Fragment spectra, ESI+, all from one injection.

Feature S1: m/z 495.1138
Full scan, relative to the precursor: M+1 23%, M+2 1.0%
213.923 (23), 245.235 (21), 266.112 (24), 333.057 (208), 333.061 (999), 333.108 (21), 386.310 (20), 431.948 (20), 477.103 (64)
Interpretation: C22H23O13+; most likely C22H22O13 as [M+H]+. No structure assigned. (p = 0.91). Eluted at 36.6 min. CE 35.

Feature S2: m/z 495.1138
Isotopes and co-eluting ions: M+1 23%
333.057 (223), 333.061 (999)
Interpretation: C22H23O13+; most likely C22H22O13 as [M+H]+. No structure assigned. (p = 0.96). Eluted at 36.9 min. CE 35.

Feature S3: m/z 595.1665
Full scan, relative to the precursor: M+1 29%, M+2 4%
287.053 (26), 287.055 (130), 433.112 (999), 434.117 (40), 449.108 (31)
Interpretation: The ion is C27H31O15+. Likely class: Flavonoids. (p = 0.98). Eluted at 33.0 min. CE 35.

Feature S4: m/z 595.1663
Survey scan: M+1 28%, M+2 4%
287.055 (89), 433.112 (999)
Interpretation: The ion is C27H31O15+. (p = 0.98). Eluted at 33.9 min. CE 35.

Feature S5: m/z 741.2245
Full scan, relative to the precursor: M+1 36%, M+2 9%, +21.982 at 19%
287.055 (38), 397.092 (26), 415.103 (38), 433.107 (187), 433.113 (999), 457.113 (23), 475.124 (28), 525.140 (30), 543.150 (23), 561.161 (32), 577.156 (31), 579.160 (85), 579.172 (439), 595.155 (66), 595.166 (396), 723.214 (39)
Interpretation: C33H41O19+; most likely C33H40O19 as [M+H]+. No structure assigned. (p = 0.97). Eluted at 35.1 min. CE 35.

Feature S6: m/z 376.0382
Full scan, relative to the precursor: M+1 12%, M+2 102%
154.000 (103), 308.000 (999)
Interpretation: [M+H]+ of C15H16Cl3N3O2: Prochloraz, CCCN(CCOc1c(Cl)cc(Cl)cc1Cl)C(=O)n1ccnc1, or an isomer much like it. (p = 0.99). Eluted at 30.3 min. CE 35.
Ranked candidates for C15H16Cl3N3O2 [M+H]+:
  Prochloraz, CCCN(CCOc1c(Cl)cc(Cl)cc1Cl)C(=O)n1ccnc1 0.47
  none of these 0.53

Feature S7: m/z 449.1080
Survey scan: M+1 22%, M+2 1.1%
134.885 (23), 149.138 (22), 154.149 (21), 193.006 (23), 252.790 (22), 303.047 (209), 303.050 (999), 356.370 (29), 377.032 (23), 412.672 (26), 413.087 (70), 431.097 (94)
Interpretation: The ion is C21H21O11+. (p = 0.99). Eluted at 41.0 min. CE 35.

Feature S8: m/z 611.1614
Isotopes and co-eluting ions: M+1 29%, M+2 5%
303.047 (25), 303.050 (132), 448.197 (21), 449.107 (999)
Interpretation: The ion is C27H31O16+. Likely class: Flavonoids. (p = 0.99). Eluted at 31.8 min. CE 35.

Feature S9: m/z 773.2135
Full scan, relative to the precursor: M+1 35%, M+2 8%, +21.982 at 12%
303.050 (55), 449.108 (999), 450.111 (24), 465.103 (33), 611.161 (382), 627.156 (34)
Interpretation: The ion is C33H41O21+. (p = 0.96). Eluted at 27.7 min. CE 35.

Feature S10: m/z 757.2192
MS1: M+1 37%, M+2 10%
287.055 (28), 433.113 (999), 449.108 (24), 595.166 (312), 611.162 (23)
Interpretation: The ion is C33H41O20+. (p = 0.94). Eluted at 29.0 min. CE 35.

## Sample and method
Species named by the depositors: Lotus japonicus
Mass spectrometer: LTQ-FT (Thermo Fisher Scientific)
This injection: organism: Lotus japonicus; ecotype: MG-20; tissue: flower
Project: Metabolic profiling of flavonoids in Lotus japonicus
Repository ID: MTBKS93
